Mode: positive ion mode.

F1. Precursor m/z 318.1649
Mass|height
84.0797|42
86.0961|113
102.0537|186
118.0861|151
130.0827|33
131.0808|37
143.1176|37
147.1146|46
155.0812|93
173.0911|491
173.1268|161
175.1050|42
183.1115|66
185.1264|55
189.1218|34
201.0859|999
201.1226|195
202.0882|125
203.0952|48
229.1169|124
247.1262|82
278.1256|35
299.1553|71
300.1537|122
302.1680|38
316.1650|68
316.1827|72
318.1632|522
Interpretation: Likely formula C13H23N3O6 ([M+H]+, ion C13H24N3O6+). Elutes at 1.5 min.
Assigned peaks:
  84.0797: C5H10N+
  86.0961: C5H12N+
  102.0537: C4H8NO2+
  118.0861: C5H12NO2+
  155.0812: C7H11N2O2+
  173.0911: C7H13N2O3+
  173.1268: C8H17N2O2+
  183.1115: C9H15N2O2+
  185.1264: C9H17N2O2+
  201.0859: C8H13N2O4+
  201.1226: C9H17N2O3+
  229.1169: C10H17N2O4+
  247.1262: C10H19N2O5+
  300.1537: C13H22N3O5+
  318.1632: C13H24N3O6+ precursor

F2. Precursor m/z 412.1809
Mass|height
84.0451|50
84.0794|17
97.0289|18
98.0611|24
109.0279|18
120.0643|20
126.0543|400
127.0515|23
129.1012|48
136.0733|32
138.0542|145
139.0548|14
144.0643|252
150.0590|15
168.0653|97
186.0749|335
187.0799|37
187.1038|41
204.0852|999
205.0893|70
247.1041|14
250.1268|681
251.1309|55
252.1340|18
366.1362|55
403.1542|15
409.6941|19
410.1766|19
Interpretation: Likely formula C16H29NO11 ([M+H]+, ion C16H30NO11+). Class: Organooxygen compounds. Elutes at 1.6 min.
Assigned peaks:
  84.0451: C4H6NO+
  126.0543: C6H8NO2+
  138.0542: C7H8NO2+
  144.0643: C6H10NO3+
  168.0653: C8H10NO3+
  186.0749: C8H12NO4+
  204.0852: C8H14NO5+
  250.1268: C10H20NO6+
  366.1362: C14H24NO10+
Ranked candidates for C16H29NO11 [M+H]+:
  CCOC1OC(CO)C(O)C(OC2OC(CO)C(O)C(O)C2O)C1NC(C)=O (in silico): 0.16
  CCOC1OC(CO)C(O)C(OC2OC(CO)C(O)C(O)C2NC(C)=O)C1O: 0.03
  none of these: 0.81

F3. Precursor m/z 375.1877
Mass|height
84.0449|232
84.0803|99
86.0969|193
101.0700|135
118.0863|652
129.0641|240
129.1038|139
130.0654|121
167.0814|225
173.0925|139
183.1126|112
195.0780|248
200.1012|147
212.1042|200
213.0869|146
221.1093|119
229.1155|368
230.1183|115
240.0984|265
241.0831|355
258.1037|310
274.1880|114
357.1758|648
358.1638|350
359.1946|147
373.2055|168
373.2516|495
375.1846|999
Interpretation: Likely formula C15H26N4O7 ([M+H]+, ion C15H27N4O7+). Elutes at 1.5 min.
Assigned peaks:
  84.0449: C4H6NO+
  84.0803: C5H10N+
  86.0969: C5H12N+
  101.0700: C4H9N2O+
  118.0863: C5H12NO2+
  129.0641: C5H9N2O2+
  130.0654: C9H8N+
  167.0814: C8H11N2O2+
  173.0925: C7H13N2O3+
  183.1126: C9H15N2O2+
  200.1012: C8H14N3O3+
  213.0869: C9H13N2O4+
  357.1758: C15H25N4O6+
  375.1846: C15H27N4O7+ precursor
Ranked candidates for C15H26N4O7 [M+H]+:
  Gln-Glu-Val, CC(C)C(NC(=O)C(CCC(=O)O)NC(=O)C(N)CCC(N)=O)C(=O)O: 0.34
  Glu-Gln-Val, CC(C)C(NC(=O)C(CCC(N)=O)NC(=O)C(N)CCC(=O)O)C(=O)O: 0.09
  none of these: 0.57

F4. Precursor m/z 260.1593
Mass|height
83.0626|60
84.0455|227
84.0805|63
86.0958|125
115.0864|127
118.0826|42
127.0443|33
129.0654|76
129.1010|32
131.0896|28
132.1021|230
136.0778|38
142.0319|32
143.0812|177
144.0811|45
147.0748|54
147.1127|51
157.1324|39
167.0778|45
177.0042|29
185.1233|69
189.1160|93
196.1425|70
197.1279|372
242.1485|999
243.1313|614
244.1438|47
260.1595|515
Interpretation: Likely formula C11H21N3O4 ([M+H]+, ion C11H22N3O4+). Elutes at 1.3 min.
Assigned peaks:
  84.0455: C4H6NO+
  84.0805: C5H10N+
  86.0958: C5H12N+
  115.0864: C5H11N2O+
  129.0654: C5H9N2O2+
  132.1021: C6H14NO2+
  143.0812: C6H11N2O2+
  144.0811: C10H10N+
  147.0748: C5H11N2O3+
  147.1127: C6H15N2O2+
  196.1425: C10H18N3O+
  197.1279: C10H17N2O2+
  242.1485: C11H20N3O3+
  243.1313: C11H19N2O4+
  260.1595: C11H22N3O4+ precursor

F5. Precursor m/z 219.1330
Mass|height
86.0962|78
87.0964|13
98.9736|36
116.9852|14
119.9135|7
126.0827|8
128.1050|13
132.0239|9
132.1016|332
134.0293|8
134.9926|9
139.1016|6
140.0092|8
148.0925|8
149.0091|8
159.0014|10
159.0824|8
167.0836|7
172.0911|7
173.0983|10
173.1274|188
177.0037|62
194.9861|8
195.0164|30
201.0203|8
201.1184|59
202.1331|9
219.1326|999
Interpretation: Likely formula C9H18N2O4 ([M+H]+, ion C9H19N2O4+). Class: Carboxylic acids and derivatives. Elutes at 1.2 min.
Assigned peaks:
  86.0962: C5H12N+
  132.1016: C6H14NO2+
  173.1274: C8H17N2O2+
  219.1326: C9H19N2O4+ precursor
Ranked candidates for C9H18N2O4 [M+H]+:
  Serylleucine, CC(C)CC(NC(=O)C(N)CO)C(=O)O: 0.34
  Ser-Ile, CCC(C)C(NC(=O)C(N)CO)C(=O)O: 0.09
  none of these: 0.57

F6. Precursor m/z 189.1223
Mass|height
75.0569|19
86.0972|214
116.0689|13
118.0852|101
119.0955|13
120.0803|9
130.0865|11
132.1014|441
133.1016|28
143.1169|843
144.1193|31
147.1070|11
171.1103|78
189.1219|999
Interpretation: The ion is C8H17N2O3+. Class: Carboxylic acids and derivatives. Elutes at 1.3 min.
Assigned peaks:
  86.0972: C5H12N+
  118.0852: C5H12NO2+
  132.1014: C6H14NO2+
  143.1169: C7H15N2O+
  189.1219: C8H17N2O3+ precursor

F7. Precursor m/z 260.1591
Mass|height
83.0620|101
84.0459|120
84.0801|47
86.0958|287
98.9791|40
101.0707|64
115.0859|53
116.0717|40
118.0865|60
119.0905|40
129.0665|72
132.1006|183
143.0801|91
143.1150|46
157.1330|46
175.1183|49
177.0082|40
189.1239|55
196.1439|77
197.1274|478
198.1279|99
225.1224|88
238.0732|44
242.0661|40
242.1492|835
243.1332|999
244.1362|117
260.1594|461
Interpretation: Likely formula C11H21N3O4 ([M+H]+, ion C11H22N3O4+). Elutes at 1.2 min.
Assigned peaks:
  84.0801: C5H10N+
  86.0958: C5H12N+
  101.0707: C4H9N2O+
  115.0859: C5H11N2O+
  116.0717: C5H10NO2+
  118.0865: C5H12NO2+
  129.0665: C5H9N2O2+
  132.1006: C6H14NO2+
  143.0801: C6H11N2O2+
  157.1330: C8H17N2O+
  189.1239: C8H17N2O3+
  196.1439: C10H18N3O+
  197.1274: C10H17N2O2+
  225.1224: C11H17N2O3+
  242.1492: C11H20N3O3+
  243.1332: C11H19N2O4+
  260.1594: C11H22N3O4+ precursor

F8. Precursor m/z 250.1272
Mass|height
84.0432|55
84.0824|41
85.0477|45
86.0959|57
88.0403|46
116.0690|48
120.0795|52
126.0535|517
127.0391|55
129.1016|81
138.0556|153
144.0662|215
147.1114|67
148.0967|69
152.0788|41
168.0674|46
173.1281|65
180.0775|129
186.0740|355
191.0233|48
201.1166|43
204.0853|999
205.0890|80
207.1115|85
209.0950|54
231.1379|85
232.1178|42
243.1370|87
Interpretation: The ion is C10H20NO6+. Elutes at 1.5 min.
Assigned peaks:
  84.0432: C4H6NO+
  86.0959: C5H12N+
  88.0403: C3H6NO2+
  116.0690: C5H10NO2+
  120.0795: C8H10N+
  126.0535: C6H8NO2+
  127.0391: C6H7O3+
  138.0556: C7H8NO2+
  144.0662: C6H10NO3+
  148.0967: C6H14NO3+
  186.0740: C8H12NO4+
  204.0853: C8H14NO5+
  232.1178: C10H18NO5+

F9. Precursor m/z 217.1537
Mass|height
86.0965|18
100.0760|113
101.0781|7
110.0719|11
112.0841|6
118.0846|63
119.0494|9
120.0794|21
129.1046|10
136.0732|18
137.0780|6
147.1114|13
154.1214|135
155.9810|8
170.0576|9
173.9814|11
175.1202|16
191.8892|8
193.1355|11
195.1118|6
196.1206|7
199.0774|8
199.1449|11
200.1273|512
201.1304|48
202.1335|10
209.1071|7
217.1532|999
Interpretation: Likely formula C10H20N2O3 ([M+H]+, ion C10H21N2O3+). Class: Carboxylic acids and derivatives. Elutes at 1.6 min.
Assigned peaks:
  100.0760: C5H10NO+
  118.0846: C5H12NO2+
  120.0794: C8H10N+
  154.1214: C9H16NO+
  200.1273: C10H18NO3+
  217.1532: C10H21N2O3+ precursor
Ranked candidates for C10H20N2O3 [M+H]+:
  2-(5-aminopentanoylamino)-3-methylbutanoic acid, CC(C)C(NC(=O)CCCCN)C(=O)O: 0.34
  none of these: 0.66

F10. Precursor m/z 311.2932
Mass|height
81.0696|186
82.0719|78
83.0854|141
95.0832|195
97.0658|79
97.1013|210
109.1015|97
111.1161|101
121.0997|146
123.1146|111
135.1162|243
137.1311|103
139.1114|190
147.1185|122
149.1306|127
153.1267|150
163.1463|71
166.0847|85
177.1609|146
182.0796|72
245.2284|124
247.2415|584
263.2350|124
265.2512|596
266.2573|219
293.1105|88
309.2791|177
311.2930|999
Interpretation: Likely formula C20H38O2 ([M+H]+, ion C20H39O2+). Class: Fatty Acyls. Elutes at 1.2 min.
Assigned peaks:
  81.0696: C6H9+
  83.0854: C6H11+
  97.0658: C6H9O+
  97.1013: C7H13+
  109.1015: C8H13+
  111.1161: C8H15+
  121.0997: C9H13+
  135.1162: C10H15+
  137.1311: C10H17+
  139.1114: C9H15O+
  149.1306: C11H17+
  153.1267: C10H17O+
  163.1463: C12H19+
  247.2415: C18H31+
  263.2350: C18H31O+
  265.2512: C18H33O+
  311.2930: C20H39O2+ precursor

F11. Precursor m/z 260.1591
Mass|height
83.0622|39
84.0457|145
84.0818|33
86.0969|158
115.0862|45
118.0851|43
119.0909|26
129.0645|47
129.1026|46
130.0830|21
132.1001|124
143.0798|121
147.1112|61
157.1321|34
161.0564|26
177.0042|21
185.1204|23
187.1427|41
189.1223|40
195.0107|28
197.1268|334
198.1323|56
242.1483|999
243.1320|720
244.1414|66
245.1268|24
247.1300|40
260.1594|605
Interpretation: Likely formula C11H21N3O4 ([M+H]+, ion C11H22N3O4+). Class: Carboxylic acids and derivatives. Elutes at 1.3 min.
Assigned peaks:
  86.0969: C5H12N+
  115.0862: C5H11N2O+
  118.0851: C5H12NO2+
  129.0645: C5H9N2O2+
  129.1026: C6H13N2O+
  132.1001: C6H14NO2+
  143.0798: C6H11N2O2+
  147.1112: C6H15N2O2+
  187.1427: C9H19N2O2+
  197.1268: C10H17N2O2+
  242.1483: C11H20N3O3+
  243.1320: C11H19N2O4+
  260.1594: C11H22N3O4+ precursor

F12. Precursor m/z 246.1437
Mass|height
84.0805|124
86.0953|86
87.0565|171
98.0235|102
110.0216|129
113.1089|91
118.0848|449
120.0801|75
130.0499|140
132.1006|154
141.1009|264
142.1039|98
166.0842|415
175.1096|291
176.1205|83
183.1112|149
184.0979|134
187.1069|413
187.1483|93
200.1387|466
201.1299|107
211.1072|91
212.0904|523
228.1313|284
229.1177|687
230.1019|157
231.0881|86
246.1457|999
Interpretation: Likely formula C10H19N3O4 ([M+H]+, ion C10H20N3O4+). Class: Carboxylic acids and derivatives. Elutes at 1.2 min.
Assigned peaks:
  84.0805: C5H10N+
  86.0953: C5H12N+
  87.0565: C3H7N2O+
  98.0235: C4H4NO2+
  118.0848: C5H12NO2+
  120.0801: C8H10N+
  130.0499: C5H8NO3+
  132.1006: C6H14NO2+
  141.1009: C7H13N2O+
  166.0842: C9H12NO2+
  183.1112: C9H15N2O2+
  184.0979: C9H14NO3+
  187.1069: C8H15N2O3+
  200.1387: C9H18N3O2+
  211.1072: C10H15N2O3+
  228.1313: C10H18N3O3+
  229.1177: C10H17N2O4+
  246.1457: C10H20N3O4+ precursor
Ranked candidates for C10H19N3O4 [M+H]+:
  Asparaginyl-Isoleucine, CCC(C)C(NC(=O)C(N)CC(N)=O)C(=O)O: 0.11
  Asn-Leu, CC(C)CC(NC(=O)C(N)CC(N)=O)C(=O)O: 0.04
  none of these: 0.85

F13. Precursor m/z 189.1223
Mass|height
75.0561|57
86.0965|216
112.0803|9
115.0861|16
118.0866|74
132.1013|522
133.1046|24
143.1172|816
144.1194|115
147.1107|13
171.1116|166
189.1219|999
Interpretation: The ion is C8H17N2O3+. Class: Carboxylic acids and derivatives. Elutes at 1.3 min.
Assigned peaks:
  75.0561: C2H7N2O+
  86.0965: C5H12N+
  118.0866: C5H12NO2+
  132.1013: C6H14NO2+
  143.1172: C7H15N2O+
  171.1116: C8H15N2O2+
  189.1219: C8H17N2O3+ precursor

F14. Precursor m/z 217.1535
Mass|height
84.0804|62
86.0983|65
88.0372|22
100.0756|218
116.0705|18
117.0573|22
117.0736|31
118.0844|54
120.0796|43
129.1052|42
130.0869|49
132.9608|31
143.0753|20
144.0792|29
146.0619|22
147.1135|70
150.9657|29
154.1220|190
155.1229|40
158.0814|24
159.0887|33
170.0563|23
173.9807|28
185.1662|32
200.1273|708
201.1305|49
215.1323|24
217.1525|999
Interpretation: Likely formula C10H20N2O3 ([M+H]+, ion C10H21N2O3+). Class: Carboxylic acids and derivatives. Elutes at 1.6 min.
Assigned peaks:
  84.0804: C5H10N+
  100.0756: C5H10NO+
  118.0844: C5H12NO2+
  120.0796: C8H10N+
  130.0869: C6H12NO2+
  147.1135: C6H15N2O2+
  154.1220: C9H16NO+
  200.1273: C10H18NO3+
  217.1525: C10H21N2O3+ precursor
Ranked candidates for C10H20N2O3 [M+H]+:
  2-(5-aminopentanoylamino)-3-methylbutanoic acid, CC(C)C(NC(=O)CCCCN)C(=O)O: 0.34
  none of these: 0.66

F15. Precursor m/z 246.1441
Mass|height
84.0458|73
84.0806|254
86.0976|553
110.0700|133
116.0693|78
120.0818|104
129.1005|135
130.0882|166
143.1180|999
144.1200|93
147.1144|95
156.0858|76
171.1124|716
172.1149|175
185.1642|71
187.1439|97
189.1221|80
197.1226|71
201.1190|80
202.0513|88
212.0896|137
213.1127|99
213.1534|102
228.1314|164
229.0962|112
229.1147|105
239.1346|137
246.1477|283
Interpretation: Likely formula C10H19N3O4 ([M+H]+, ion C10H20N3O4+). Class: Carboxylic acids and derivatives. Elutes at 1.5 min.
Assigned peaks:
  84.0806: C5H10N+
  86.0976: C5H12N+
  110.0700: C5H8N3+
  116.0693: C5H10NO2+
  120.0818: C8H10N+
  129.1005: C6H13N2O+
  143.1180: C7H15N2O+
  171.1124: C8H15N2O2+
  187.1439: C9H19N2O2+
  189.1221: C8H17N2O3+
  228.1314: C10H18N3O3+

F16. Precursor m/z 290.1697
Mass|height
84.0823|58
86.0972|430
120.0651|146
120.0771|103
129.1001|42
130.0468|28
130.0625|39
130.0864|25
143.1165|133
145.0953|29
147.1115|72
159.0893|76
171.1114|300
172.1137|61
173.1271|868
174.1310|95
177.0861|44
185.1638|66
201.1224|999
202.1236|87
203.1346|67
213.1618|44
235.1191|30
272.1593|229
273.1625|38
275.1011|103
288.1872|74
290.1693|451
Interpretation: Likely formula C12H23N3O5 ([M+H]+, ion C12H24N3O5+). Elutes at 1.7 min.
Assigned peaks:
  86.0972: C5H12N+
  120.0651: C4H10NO3+
  120.0771: C3H10N3O2+
  143.1165: C7H15N2O+
  147.1115: C6H15N2O2+
  171.1114: C8H15N2O2+
  173.1271: C8H17N2O2+
  177.0861: C6H13N2O4+
  185.1638: C10H21N2O+
  201.1224: C9H17N2O3+
  272.1593: C12H22N3O4+
  290.1693: C12H24N3O5+ precursor

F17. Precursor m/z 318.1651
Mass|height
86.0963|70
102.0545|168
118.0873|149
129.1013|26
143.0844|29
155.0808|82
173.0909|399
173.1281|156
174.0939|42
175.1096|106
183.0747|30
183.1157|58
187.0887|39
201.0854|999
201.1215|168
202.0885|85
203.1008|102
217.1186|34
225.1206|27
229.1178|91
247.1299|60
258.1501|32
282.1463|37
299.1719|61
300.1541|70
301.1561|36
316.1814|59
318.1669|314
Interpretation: Likely formula C13H23N3O6 ([M+H]+, ion C13H24N3O6+). Elutes at 1.6 min.
Assigned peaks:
  86.0963: C5H12N+
  102.0545: C4H8NO2+
  118.0873: C5H12NO2+
  155.0808: C7H11N2O2+
  173.0909: C7H13N2O3+
  173.1281: C8H17N2O2+
  201.0854: C8H13N2O4+
  201.1215: C9H17N2O3+
  203.1008: C8H15N2O4+
  229.1178: C10H17N2O4+
  300.1541: C13H22N3O5+
  318.1669: C13H24N3O6+ precursor

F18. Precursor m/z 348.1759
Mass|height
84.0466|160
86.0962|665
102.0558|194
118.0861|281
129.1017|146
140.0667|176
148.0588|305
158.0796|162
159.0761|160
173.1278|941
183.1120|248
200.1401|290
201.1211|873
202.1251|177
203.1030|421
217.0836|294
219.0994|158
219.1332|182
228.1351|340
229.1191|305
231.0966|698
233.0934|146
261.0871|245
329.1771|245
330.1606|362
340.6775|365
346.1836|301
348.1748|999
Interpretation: Likely formula C14H25N3O7 ([M+H]+, ion C14H26N3O7+). Elutes at 1.6 min.
Assigned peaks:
  86.0962: C5H12N+
  102.0558: C4H8NO2+
  118.0861: C5H12NO2+
  129.1017: C6H13N2O+
  148.0588: C5H10NO4+
  158.0796: C7H12NO3+
  159.0761: C6H11N2O3+
  173.1278: C8H17N2O2+
  183.1120: C9H15N2O2+
  201.1211: C9H17N2O3+
  203.1030: C8H15N2O4+
  219.1332: C9H19N2O4+
  229.1191: C10H17N2O4+
  231.0966: C9H15N2O5+
  233.0934: C12H13N2O3+
  348.1748: C14H26N3O7+ precursor

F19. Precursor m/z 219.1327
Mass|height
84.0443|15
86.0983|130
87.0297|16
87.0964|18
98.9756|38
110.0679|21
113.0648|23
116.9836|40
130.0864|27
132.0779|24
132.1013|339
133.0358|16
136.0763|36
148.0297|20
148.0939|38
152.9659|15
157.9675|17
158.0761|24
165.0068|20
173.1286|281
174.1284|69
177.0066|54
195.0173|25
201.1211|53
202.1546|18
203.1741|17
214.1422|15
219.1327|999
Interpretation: Likely formula C9H18N2O4 ([M+H]+, ion C9H19N2O4+). Class: Carboxylic acids and derivatives. Elutes at 1.2 min.
Assigned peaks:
  84.0443: C4H6NO+
  130.0864: C6H12NO2+
  132.1013: C6H14NO2+
  136.0763: C8H10NO+
  173.1286: C8H17N2O2+
  201.1211: C9H17N2O3+
  219.1327: C9H19N2O4+ precursor
Ranked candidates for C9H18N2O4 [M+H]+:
  Serylleucine, CC(C)CC(NC(=O)C(N)CO)C(=O)O: 0.33
  Ser-Ile, CCC(C)C(NC(=O)C(N)CO)C(=O)O: 0.09
  none of these: 0.58

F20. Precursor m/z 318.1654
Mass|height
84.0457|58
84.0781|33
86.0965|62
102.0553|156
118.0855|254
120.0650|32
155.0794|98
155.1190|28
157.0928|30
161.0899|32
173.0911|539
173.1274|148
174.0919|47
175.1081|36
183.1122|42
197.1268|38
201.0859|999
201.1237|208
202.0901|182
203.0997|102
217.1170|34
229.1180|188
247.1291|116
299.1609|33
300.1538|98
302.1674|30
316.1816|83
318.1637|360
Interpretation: Likely formula C13H23N3O6 ([M+H]+, ion C13H24N3O6+). Elutes at 1.5 min.
Assigned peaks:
  86.0965: C5H12N+
  102.0553: C4H8NO2+
  118.0855: C5H12NO2+
  155.0794: C7H11N2O2+
  173.0911: C7H13N2O3+
  173.1274: C8H17N2O2+
  183.1122: C9H15N2O2+
  201.0859: C8H13N2O4+
  201.1237: C9H17N2O3+
  229.1180: C10H17N2O4+
  247.1291: C10H19N2O5+
  300.1538: C13H22N3O5+
  318.1637: C13H24N3O6+ precursor

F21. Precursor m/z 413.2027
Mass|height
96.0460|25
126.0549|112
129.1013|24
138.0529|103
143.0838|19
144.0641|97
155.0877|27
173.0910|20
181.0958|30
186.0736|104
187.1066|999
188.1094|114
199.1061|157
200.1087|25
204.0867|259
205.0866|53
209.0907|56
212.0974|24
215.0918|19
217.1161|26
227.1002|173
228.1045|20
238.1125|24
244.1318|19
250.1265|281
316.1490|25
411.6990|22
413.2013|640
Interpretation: Likely formula C18H28N4O7 ([M+H]+, ion C18H29N4O7+). Elutes at 1.5 min.
Assigned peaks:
  126.0549: C6H8NO2+
  144.0641: C6H10NO3+
  187.1066: C8H15N2O3+
  199.1061: C9H15N2O3+
  204.0867: C8H14NO5+
  205.0866: C12H13O3+
  209.0907: C10H13N2O3+
  227.1002: C10H15N2O4+
  250.1265: C10H20NO6+
  413.2013: C18H29N4O7+ precursor
Ranked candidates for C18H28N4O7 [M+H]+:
  CC(NC(=O)C1CCCN1C(=O)C(CCC(=O)O)NC(=O)C1CCCN1)C(=O)O (in silico): 0.16
  none of these: 0.84

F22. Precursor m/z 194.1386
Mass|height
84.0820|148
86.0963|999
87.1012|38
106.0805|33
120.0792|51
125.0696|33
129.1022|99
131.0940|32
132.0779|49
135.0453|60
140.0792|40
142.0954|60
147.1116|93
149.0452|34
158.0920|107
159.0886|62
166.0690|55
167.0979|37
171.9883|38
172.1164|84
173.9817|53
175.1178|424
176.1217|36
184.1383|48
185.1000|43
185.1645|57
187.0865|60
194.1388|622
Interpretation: No annotation. Elutes at 1.6 min.

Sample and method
Organism: Mus musculus
MS platform: maXis
Preparation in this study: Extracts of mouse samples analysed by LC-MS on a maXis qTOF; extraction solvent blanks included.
Sample: genotype: wild type; model: MUP-uPA
Title: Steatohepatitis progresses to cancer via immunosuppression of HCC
Tags: HCC, NAFLD, NASH
